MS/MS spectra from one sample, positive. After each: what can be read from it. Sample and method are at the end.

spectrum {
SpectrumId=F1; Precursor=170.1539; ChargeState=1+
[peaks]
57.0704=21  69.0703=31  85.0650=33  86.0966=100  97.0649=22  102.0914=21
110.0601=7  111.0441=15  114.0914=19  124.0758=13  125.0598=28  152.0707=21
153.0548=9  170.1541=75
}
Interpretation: Composition C10H20NO+; not identified further. Estimated probability 0.96. It comes off at 1.2 min.
Peaks: 57.0704 = C4H9+; 69.0703 = C5H9+; 85.0650 = C5H9O+ (loss of C5H11N); 86.0966 = C5H12N+ (loss of C5H8O); 97.0649 = C6H9O+ (loss of C4H11N); 102.0914 = C5H12NO+ (loss of C5H8); 114.0914 = C6H12NO+ (loss of C4H8); 170.1541 = C10H20NO+ (precursor)

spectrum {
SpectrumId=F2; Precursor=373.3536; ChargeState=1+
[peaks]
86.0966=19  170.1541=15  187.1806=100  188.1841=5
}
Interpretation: Composition C20H45N4O2+; not identified further. Estimated probability 0.99. It comes off at 1.2 min.
Peaks: 86.0966 = C5H12N+; 170.1541 = C10H20NO+; 187.1806 = C10H23N2O+

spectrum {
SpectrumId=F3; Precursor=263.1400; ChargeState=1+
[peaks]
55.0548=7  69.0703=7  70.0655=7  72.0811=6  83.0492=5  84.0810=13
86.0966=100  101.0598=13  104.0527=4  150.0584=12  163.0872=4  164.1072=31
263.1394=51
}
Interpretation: Ion C14H19N2O3+; neutral C14H18N2O3, RDBE 7; structure open. It comes off at 1.2 min.
Peaks: 55.0548 = C4H7+; 69.0703 = C5H9+; 70.0655 = C4H8N+; 72.0811 = C4H10N+; 83.0492 = C5H7O+; 84.0810 = C5H10N+; 86.0966 = C5H12N+; 101.0598 = C5H9O2+; 163.0872 = C9H11N2O+; 164.1072 = C10H14NO+ (loss of C4H5NO2); 263.1394 = C14H19N2O3+ (precursor)

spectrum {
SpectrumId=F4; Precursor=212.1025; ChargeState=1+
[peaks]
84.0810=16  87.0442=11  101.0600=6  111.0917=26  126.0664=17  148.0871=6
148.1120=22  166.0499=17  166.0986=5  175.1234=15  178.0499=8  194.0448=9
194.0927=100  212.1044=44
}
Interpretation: Likely formula C9H13N3O3 ([M+H]+, ion C9H14N3O3+). Estimated probability 0.91. It comes off at 1.3 min.
Peaks: 84.0810 = C5H10N+; 87.0442 = C4H7O2+; 101.0600 = C5H9O2+; 111.0917 = C6H11N2+; 126.0664 = C5H8N3O+ (loss of C4H6O2); 148.0871 = C8H10N3+ (loss of CH2O2 + H2O); 166.0499 = C8H8NO3+ (loss of CH6N2); 166.0986 = C8H12N3O+ (loss of CH2O2); 194.0927 = C9H12N3O2+ (loss of H2O); 212.1044 = C9H14N3O3+ (precursor)

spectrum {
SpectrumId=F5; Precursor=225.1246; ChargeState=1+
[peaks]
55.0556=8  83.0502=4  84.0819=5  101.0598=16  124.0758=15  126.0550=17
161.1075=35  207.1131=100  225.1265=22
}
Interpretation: Composition C11H17N2O3+; not identified further. May be an in-source fragment. Estimated probability 1.00. It comes off at 1.3 min.
Peaks: 83.0502 = C5H7O+; 84.0819 = C5H10N+; 101.0598 = C5H9O2+; 124.0758 = C7H10NO+; 126.0550 = C6H8NO2+ (loss of C5H9NO); 161.1075 = C10H13N2+ (loss of CH2O2 + H2O); 207.1131 = C11H15N2O2+ (loss of H2O)

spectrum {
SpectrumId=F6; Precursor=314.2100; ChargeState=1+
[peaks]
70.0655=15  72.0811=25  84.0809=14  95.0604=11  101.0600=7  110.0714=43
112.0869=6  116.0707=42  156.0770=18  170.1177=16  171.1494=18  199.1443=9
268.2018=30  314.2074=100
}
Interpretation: Likely formula C15H27N3O4 ([M+H]+, ion C15H28N3O4+). Estimated probability 0.94. It comes off at 1.3 min.
Chance of each structure for C15H27N3O4 [M+H]+: Val-Val-Pro, CC(C)C(N)C(=O)NC(C(=O)N1CCCC1C(=O)O)C(C)C: 0.16; something else: 0.84
Peaks: 70.0655 = C4H8N+; 72.0811 = C4H10N+; 84.0809 = C5H10N+; 95.0604 = C5H7N2+; 101.0600 = C5H9O2+; 110.0714 = C5H8N3+; 112.0869 = C5H10N3+; 116.0707 = C5H10NO2+; 156.0770 = C6H10N3O2+; 170.1177 = C9H16NO2+; 171.1494 = C9H19N2O+; 199.1443 = C10H19N2O2+; 268.2018 = C14H26N3O2+ (loss of CH2O2); 314.2074 = C15H28N3O4+ (precursor)

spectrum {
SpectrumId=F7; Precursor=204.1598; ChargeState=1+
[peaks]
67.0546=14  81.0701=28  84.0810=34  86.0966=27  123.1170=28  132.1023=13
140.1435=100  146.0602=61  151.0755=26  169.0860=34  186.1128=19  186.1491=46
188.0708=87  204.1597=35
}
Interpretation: Likely formula C10H21NO3 ([M+H]+, ion C10H22NO3+). Likely class: Carboxylic acids and derivatives. Estimated probability 0.93. It comes off at 1.4 min.
Peaks: 67.0546 = C5H7+; 81.0701 = C6H9+; 84.0810 = C5H10N+; 86.0966 = C5H12N+; 123.1170 = C9H15+ (loss of CH7NO3); 132.1023 = C6H14NO2+ (loss of C4H8O); 140.1435 = C9H18N+ (loss of CH2O2 + H2O); 186.1491 = C10H20NO2+ (loss of H2O); 204.1597 = C10H22NO3+ (precursor)

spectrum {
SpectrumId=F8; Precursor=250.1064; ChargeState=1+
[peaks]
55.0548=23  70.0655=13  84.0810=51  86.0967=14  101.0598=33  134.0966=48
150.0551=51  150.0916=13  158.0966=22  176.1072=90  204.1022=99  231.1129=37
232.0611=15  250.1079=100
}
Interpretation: Composition C13H16NO4+; not identified further. Estimated probability 1.00. It comes off at 1.4 min.
Peaks: 55.0548 = C4H7+; 70.0655 = C4H8N+; 84.0810 = C5H10N+; 86.0967 = C5H12N+; 101.0598 = C5H9O2+; 134.0966 = C9H12N+; 150.0551 = C8H8NO2+; 150.0916 = C9H12NO+; 158.0966 = C11H12N+ (loss of C2H4O4); 176.1072 = C11H14NO+ (loss of C2H2O3); 204.1022 = C12H14NO2+ (loss of CH2O2); 250.1079 = C13H16NO4+ (precursor)

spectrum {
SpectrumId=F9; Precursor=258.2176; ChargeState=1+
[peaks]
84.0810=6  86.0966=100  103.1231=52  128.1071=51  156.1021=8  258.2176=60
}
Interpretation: Likely formula C13H27N3O2 ([M+H]+, ion C13H28N3O2+). Likely class: Carboxylic acids and derivatives. Estimated probability 0.98. It comes off at 1.5 min.
Chance of each structure for C13H27N3O2 [M+H]+: CC(=O)NC(CC(C)C)C(=O)NCCCCCN (in silico): 0.10; CCC(C)C(NC(C)=O)C(=O)NCCCCCN (in silico): 0.08; something else: 0.82
Peaks: 84.0810 = C5H10N+; 86.0966 = C5H12N+; 103.1231 = C5H15N2+; 128.1071 = C7H14NO+; 156.1021 = C8H14NO2+; 258.2176 = C13H28N3O2+ (precursor)

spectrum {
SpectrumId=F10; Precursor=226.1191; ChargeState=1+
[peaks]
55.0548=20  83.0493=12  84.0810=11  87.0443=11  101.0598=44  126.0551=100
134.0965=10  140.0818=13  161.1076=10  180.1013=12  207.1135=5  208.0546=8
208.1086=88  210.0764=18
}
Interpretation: Composition C10H16N3O3+; not identified further. Estimated probability 1.00. It comes off at 1.5 min.
Peaks: 55.0548 = C4H7+; 83.0493 = C5H7O+; 84.0810 = C5H10N+; 87.0443 = C4H7O2+; 101.0598 = C5H9O2+; 126.0551 = C6H8NO2+; 134.0965 = C9H12N+ (loss of CH4N2O3); 140.0818 = C6H10N3O+ (loss of C4H6O2); 208.1086 = C10H14N3O2+ (loss of H2O)

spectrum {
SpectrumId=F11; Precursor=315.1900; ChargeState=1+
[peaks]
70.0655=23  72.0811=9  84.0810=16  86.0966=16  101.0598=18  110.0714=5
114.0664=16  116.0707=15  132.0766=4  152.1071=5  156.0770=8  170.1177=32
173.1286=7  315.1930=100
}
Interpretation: Likely formula C15H26N2O5 ([M+H]+, ion C15H27N2O5+). Estimated probability 0.93. It comes off at 1.5 min.
Peaks: 70.0655 = C4H8N+; 72.0811 = C4H10N+; 84.0810 = C5H10N+; 86.0966 = C5H12N+; 101.0598 = C5H9O2+; 116.0707 = C5H10NO2+; 152.1071 = C9H14NO+; 170.1177 = C9H16NO2+; 173.1286 = C8H17N2O2+; 315.1930 = C15H27N2O5+ (precursor)

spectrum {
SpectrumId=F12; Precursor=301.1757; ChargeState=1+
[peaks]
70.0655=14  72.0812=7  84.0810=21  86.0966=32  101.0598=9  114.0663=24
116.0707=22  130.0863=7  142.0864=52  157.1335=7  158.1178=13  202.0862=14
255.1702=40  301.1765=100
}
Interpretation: Likely formula C14H24N2O5 ([M+H]+, ion C14H25N2O5+). Estimated probability 0.76. It comes off at 1.6 min.
Peaks: 70.0655 = C4H8N+; 72.0812 = C4H10N+; 84.0810 = C5H10N+; 86.0966 = C5H12N+; 101.0598 = C5H9O2+; 116.0707 = C5H10NO2+; 130.0863 = C6H12NO2+; 142.0864 = C7H12NO2+; 157.1335 = C8H17N2O+; 158.1178 = C8H16NO2+; 202.0862 = C12H12NO2+ (loss of C2H13NO3); 255.1702 = C13H23N2O3+ (loss of CH2O2); 301.1765 = C14H25N2O5+ (precursor)

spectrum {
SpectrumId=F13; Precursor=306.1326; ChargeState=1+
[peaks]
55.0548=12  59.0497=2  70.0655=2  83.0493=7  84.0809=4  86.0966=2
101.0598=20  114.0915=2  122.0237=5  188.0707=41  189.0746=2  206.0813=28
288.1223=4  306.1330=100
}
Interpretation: Tentative composition C16H20NO5+. Estimated probability 0.74. It comes off at 1.6 min.
Peaks: 55.0548 = C4H7+; 59.0497 = C3H7O+; 70.0655 = C4H8N+; 83.0493 = C5H7O+; 84.0809 = C5H10N+; 86.0966 = C5H12N+; 101.0598 = C5H9O2+; 114.0915 = C6H12NO+; 122.0237 = C6H4NO2+; 188.0707 = C11H10NO2+; 206.0813 = C11H12NO3+; 288.1223 = C16H18NO4+ (loss of H2O); 306.1330 = C16H20NO5+ (precursor)

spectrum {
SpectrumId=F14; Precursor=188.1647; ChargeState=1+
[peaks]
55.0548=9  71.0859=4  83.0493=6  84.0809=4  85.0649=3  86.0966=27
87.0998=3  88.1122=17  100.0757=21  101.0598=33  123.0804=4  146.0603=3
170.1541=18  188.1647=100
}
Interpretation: Likely formula C10H21NO2 ([M+H]+, ion C10H22NO2+). Estimated probability 0.93. It comes off at 1.6 min.
Peaks: 55.0548 = C4H7+; 71.0859 = C5H11+; 83.0493 = C5H7O+; 84.0809 = C5H10N+; 85.0649 = C5H9O+; 86.0966 = C5H12N+; 88.1122 = C5H14N+; 100.0757 = C5H10NO+ (loss of C5H12O); 101.0598 = C5H9O2+ (loss of C5H13N); 170.1541 = C10H20NO+ (loss of H2O); 188.1647 = C10H22NO2+ (precursor)

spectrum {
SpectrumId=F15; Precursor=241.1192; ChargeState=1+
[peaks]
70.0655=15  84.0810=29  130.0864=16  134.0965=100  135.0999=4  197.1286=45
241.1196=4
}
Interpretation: Likely formula C11H16N2O4 ([M+H]+, ion C11H17N2O4+). Likely class: Carboxylic acids and derivatives. Estimated probability 0.90. It comes off at 1.7 min.
Chance of each structure for C11H16N2O4 [M+H]+: NC(CCCCn1cccc1C(=O)O)C(=O)O (in silico): 0.12; something else: 0.88
Peaks: 70.0655 = C4H8N+; 84.0810 = C5H10N+; 130.0864 = C6H12NO2+; 134.0965 = C9H12N+; 197.1286 = C10H17N2O2+ (loss of CO2); 241.1196 = C11H17N2O4+ (precursor)

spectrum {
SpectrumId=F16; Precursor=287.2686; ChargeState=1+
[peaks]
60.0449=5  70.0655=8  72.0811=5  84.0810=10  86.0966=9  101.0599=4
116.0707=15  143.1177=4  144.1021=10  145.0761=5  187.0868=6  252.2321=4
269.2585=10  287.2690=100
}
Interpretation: Likely formula C16H34N2O2 ([M+H]+, ion C16H35N2O2+). Estimated probability 0.87. It comes off at 1.7 min.
Peaks: 60.0449 = C2H6NO+; 70.0655 = C4H8N+; 72.0811 = C4H10N+; 84.0810 = C5H10N+; 86.0966 = C5H12N+; 101.0599 = C5H9O2+; 116.0707 = C5H10NO2+; 143.1177 = C7H15N2O+; 144.1021 = C7H14NO2+; 252.2321 = C16H30NO+ (loss of H2O + NH3); 269.2585 = C16H33N2O+ (loss of H2O); 287.2690 = C16H35N2O2+ (precursor)

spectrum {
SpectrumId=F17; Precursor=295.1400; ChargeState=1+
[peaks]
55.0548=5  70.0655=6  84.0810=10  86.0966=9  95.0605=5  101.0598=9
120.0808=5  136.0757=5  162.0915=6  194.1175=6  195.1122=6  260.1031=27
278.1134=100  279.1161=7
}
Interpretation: Likely formula C13H15N3O4 ([M+NH4]+, ion C13H19N4O4+). Estimated probability 0.75. It comes off at 1.7 min.
Peaks: 55.0548 = C4H7+; 70.0655 = C4H8N+; 84.0810 = C5H10N+; 86.0966 = C5H12N+; 95.0605 = C5H7N2+; 101.0598 = C5H9O2+; 120.0808 = C8H10N+; 136.0757 = C8H10NO+; 162.0915 = C10H12NO+; 194.1175 = C11H16NO2+; 195.1122 = C10H15N2O2+; 260.1031 = C13H14N3O3+ (loss of H2O + NH3); 278.1134 = C13H16N3O4+ (loss of NH3)

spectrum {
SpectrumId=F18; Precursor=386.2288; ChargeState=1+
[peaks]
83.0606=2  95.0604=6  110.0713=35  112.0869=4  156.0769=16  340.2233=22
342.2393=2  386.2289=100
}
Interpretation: Tentative composition C18H32N3O6+. Likely class: Carboxylic acids and derivatives. Estimated probability 0.89. It comes off at 1.7 min.
Peaks: 83.0606 = C4H7N2+; 95.0604 = C5H7N2+; 110.0713 = C5H8N3+; 112.0869 = C5H10N3+; 156.0769 = C6H10N3O2+; 340.2233 = C17H30N3O4+ (loss of CH2O2); 342.2393 = C17H32N3O4+ (loss of CO2); 386.2289 = C18H32N3O6+ (precursor)

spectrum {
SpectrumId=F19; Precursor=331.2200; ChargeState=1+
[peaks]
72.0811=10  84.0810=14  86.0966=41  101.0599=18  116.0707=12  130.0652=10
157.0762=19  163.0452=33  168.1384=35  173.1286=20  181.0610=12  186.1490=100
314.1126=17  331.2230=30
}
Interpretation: Likely formula C16H30N2O5 ([M+H]+, ion C16H31N2O5+). Likely class: Carboxylic acids and derivatives. Estimated probability 0.90. It comes off at 1.8 min.
Peaks: 72.0811 = C4H10N+; 84.0810 = C5H10N+; 86.0966 = C5H12N+; 101.0599 = C5H9O2+; 116.0707 = C5H10NO2+; 130.0652 = C9H8N+; 157.0762 = C10H9N2+; 168.1384 = C10H18NO+; 173.1286 = C8H17N2O2+; 181.0610 = C8H9N2O3+; 186.1490 = C10H20NO2+; 331.2230 = C16H31N2O5+ (precursor)

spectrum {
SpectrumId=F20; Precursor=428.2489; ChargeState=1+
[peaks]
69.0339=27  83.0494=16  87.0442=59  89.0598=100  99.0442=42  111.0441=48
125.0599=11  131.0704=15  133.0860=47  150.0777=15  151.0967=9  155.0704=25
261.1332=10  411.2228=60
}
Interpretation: Likely formula C18H34O10 ([M+NH4]+, ion C18H38NO10+). Estimated probability 0.97. It comes off at 2.0 min.
Peaks: 69.0339 = C4H5O+; 83.0494 = C5H7O+; 87.0442 = C4H7O2+; 89.0598 = C4H9O2+; 99.0442 = C5H7O2+; 111.0441 = C6H7O2+; 125.0599 = C7H9O2+; 131.0704 = C6H11O3+; 151.0967 = C6H15O4+; 155.0704 = C8H11O3+; 411.2228 = C18H35O10+ (loss of NH3)

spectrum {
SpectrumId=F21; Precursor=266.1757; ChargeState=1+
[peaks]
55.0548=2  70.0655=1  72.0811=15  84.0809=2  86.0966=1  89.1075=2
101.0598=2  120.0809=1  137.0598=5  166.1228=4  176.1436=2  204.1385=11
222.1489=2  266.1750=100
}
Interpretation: Composition C15H24NO3+; not identified further. Estimated probability 0.90. It comes off at 2.0 min.
Chance of each structure for C15H23NO3 [M+H]+: oxprenolol, C=CCOc1ccccc1OCC(O)CNC(C)C: 0.20; something else: 0.80
Peaks: 55.0548 = C4H7+; 70.0655 = C4H8N+; 72.0811 = C4H10N+; 84.0809 = C5H10N+; 86.0966 = C5H12N+; 101.0598 = C5H9O2+; 120.0809 = C8H10N+; 137.0598 = C8H9O2+; 166.1228 = C10H16NO+; 176.1436 = C12H18N+ (loss of C3H6O3); 204.1385 = C13H18NO+ (loss of C2H6O2); 222.1489 = C13H20NO2+ (loss of C2H4O); 266.1750 = C15H24NO3+ (precursor)

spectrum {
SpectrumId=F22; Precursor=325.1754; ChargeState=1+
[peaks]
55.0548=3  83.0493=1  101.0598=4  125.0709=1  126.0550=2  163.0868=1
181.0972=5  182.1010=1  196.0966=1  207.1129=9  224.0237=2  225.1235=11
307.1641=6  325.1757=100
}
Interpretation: Tentative composition C16H25N2O5+. Estimated probability 0.80. It comes off at 2.1 min.
Peaks: 55.0548 = C4H7+; 83.0493 = C5H7O+; 101.0598 = C5H9O2+; 125.0709 = C6H9N2O+; 126.0550 = C6H8NO2+; 163.0868 = C9H11N2O+; 181.0972 = C9H13N2O2+; 196.0966 = C10H14NO3+; 207.1129 = C11H15N2O2+; 225.1235 = C11H17N2O3+; 307.1641 = C16H23N2O4+ (loss of H2O); 325.1757 = C16H25N2O5+ (precursor)

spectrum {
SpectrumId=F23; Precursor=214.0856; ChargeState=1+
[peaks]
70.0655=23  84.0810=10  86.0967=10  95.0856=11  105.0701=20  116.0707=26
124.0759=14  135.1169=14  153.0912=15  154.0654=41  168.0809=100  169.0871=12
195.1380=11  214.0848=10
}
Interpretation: Composition C13H12NO2+; not identified further. May be an in-source fragment. Estimated probability 0.99. It comes off at 2.1 min.
Peaks: 105.0701 = C8H9+; 154.0654 = C11H8N+ (loss of C2H4O2); 168.0809 = C12H10N+ (loss of CH2O2); 214.0848 = C13H12NO2+ (precursor)

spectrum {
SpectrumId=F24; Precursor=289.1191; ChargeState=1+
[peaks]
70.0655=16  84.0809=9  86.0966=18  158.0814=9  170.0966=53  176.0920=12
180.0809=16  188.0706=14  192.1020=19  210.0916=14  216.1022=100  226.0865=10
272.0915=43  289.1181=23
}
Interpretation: Likely formula C15H16N2O4 ([M+H]+, ion C15H17N2O4+). Estimated probability 0.96. It comes off at 2.1 min.
Chance of each structure for C15H16N2O4 [M+H]+: O=C(O)CCC1NC(C(=O)O)Cc2c1[nH]c1ccccc21: 0.38; something else: 0.62
Peaks: 70.0655 = C4H8N+; 84.0809 = C5H10N+; 86.0966 = C5H12N+; 158.0814 = C7H12NO3+; 170.0966 = C12H12N+; 180.0809 = C13H10N+; 188.0706 = C11H10NO2+; 192.1020 = C11H14NO2+ (loss of C4H3NO2); 210.0916 = C14H12NO+ (loss of CH5NO3); 216.1022 = C13H14NO2+ (loss of C2H3NO2); 226.0865 = C14H12NO2+ (loss of CH5NO2); 272.0915 = C15H14NO4+ (loss of NH3); 289.1181 = C15H17N2O4+ (precursor)

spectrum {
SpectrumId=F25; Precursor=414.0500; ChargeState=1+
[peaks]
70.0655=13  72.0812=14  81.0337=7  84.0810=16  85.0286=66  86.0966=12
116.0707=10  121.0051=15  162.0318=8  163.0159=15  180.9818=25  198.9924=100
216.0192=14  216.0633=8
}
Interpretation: Composition C12H23Cl3NO8+; not identified further. Likely class: Organooxygen compounds. Estimated probability 1.00. It comes off at 2.1 min.
Peaks: 81.0337 = C5H5O+; 85.0286 = C4H5O2+; 121.0051 = C4H6ClO2+; 162.0318 = C6H9ClNO2+; 163.0159 = C6H8ClO3+; 180.9818 = C6H7Cl2O2+; 198.9924 = C6H9Cl2O3+; 216.0192 = C6H12Cl2NO3+; 216.0633 = C6H15ClNO5+

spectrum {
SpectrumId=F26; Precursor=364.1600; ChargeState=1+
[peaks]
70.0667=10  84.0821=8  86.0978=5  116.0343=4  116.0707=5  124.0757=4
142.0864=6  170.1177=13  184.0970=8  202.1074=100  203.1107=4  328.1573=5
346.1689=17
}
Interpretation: Composition C15H26NO9+; not identified further. Estimated probability 0.99. It comes off at 2.1 min.
Chance of each structure for C15H27NO10 [M+H-H2O]+: CC(C)(COC1OC(CO)C(O)C(O)C1O)C(O)C(=O)NCCC(=O)O: 0.11; something else: 0.89
Peaks: 116.0343 = C4H6NO3+; 116.0707 = C5H10NO2+; 124.0757 = C7H10NO+; 142.0864 = C7H12NO2+; 170.1177 = C9H16NO2+; 184.0970 = C9H14NO3+; 202.1074 = C9H16NO4+

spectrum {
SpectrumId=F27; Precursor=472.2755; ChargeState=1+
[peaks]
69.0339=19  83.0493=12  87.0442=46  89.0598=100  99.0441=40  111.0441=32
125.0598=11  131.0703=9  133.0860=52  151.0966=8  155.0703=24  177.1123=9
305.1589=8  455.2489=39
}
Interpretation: Likely formula C20H38O11 ([M+NH4]+, ion C20H42NO11+). Estimated probability 0.97. It comes off at 2.1 min.
Chance of each structure for C20H38O11 [M+NH4]+: OCCOCCOCCOCCOC1COC2C(OCCOCCOCCO)COC12 (in silico): 0.12; OCCOCCOCCOCCOC=COC=COCCOCCOCCOCCO (in silico): 0.03; something else: 0.85
Peaks: 69.0339 = C4H5O+; 83.0493 = C5H7O+; 87.0442 = C4H7O2+; 89.0598 = C4H9O2+; 99.0441 = C5H7O2+; 111.0441 = C6H7O2+; 125.0598 = C7H9O2+; 131.0703 = C6H11O3+; 151.0966 = C6H15O4+; 155.0703 = C8H11O3+; 177.1123 = C8H17O4+; 455.2489 = C20H39O11+ (loss of NH3)

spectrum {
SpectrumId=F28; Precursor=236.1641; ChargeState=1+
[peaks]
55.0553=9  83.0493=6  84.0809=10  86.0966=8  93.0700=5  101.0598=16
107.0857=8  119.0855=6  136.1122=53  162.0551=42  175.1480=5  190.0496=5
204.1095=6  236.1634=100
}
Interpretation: Composition C14H22NO2+; not identified further. Estimated probability 1.00. It comes off at 2.2 min.
Peaks: 55.0553 = C4H7+; 83.0493 = C5H7O+; 84.0809 = C5H10N+; 86.0966 = C5H12N+; 93.0700 = C7H9+; 101.0598 = C5H9O2+; 107.0857 = C8H11+; 119.0855 = C9H11+; 136.1122 = C9H14N+; 175.1480 = C13H19+ (loss of CH3NO2); 236.1634 = C14H22NO2+ (precursor)

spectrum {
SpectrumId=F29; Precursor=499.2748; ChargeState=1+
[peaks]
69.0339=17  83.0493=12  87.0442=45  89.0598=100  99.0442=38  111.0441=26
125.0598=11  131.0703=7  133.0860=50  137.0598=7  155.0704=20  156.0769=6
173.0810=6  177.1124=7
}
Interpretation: Likely formula C22H42O12 ([M+H]+, ion C22H43O12+). Estimated probability 0.92. It comes off at 2.2 min.
Chance of each structure for C22H42O12 [M+H]+: OCCOCCOCCOCCOC1COC2C(OCCOCCOCCOCCO)COC12: 0.43; O=C(CCCCC(=O)OCCOCCOCCOCCO)OCCOCCOCCOCCO: 0.11; something else: 0.46
Peaks: 69.0339 = C4H5O+; 83.0493 = C5H7O+; 87.0442 = C4H7O2+; 89.0598 = C4H9O2+; 99.0442 = C5H7O2+; 111.0441 = C6H7O2+; 125.0598 = C7H9O2+; 131.0703 = C6H11O3+; 137.0598 = C8H9O2+; 155.0704 = C8H11O3+; 173.0810 = C8H13O4+; 177.1124 = C8H17O4+

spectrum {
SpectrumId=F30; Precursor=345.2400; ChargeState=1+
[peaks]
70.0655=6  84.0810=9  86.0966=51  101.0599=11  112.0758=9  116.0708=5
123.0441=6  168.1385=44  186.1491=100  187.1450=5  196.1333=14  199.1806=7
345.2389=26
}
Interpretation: Likely formula C17H32N2O5 ([M+H]+, ion C17H33N2O5+). Likely class: Carboxylic acids and derivatives. Estimated probability 0.92. It comes off at 2.2 min.
Peaks: 70.0655 = C4H8N+; 84.0810 = C5H10N+; 86.0966 = C5H12N+; 101.0599 = C5H9O2+; 112.0758 = C6H10NO+; 116.0708 = C5H10NO2+; 123.0441 = C7H7O2+; 168.1385 = C10H18NO+; 186.1491 = C10H20NO2+; 187.1450 = C9H19N2O2+; 196.1333 = C11H18NO2+; 199.1806 = C11H23N2O+; 345.2389 = C17H33N2O5+ (precursor)

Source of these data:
MS platform: Q Exactive
Study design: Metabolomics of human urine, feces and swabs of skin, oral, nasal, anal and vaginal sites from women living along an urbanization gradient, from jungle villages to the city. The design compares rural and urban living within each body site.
Method: C18 positive ESI, Q Exactive
Run type: blank
Study: Amerindians UrbanizationGradient
Tags: feces, urine, skin, urban
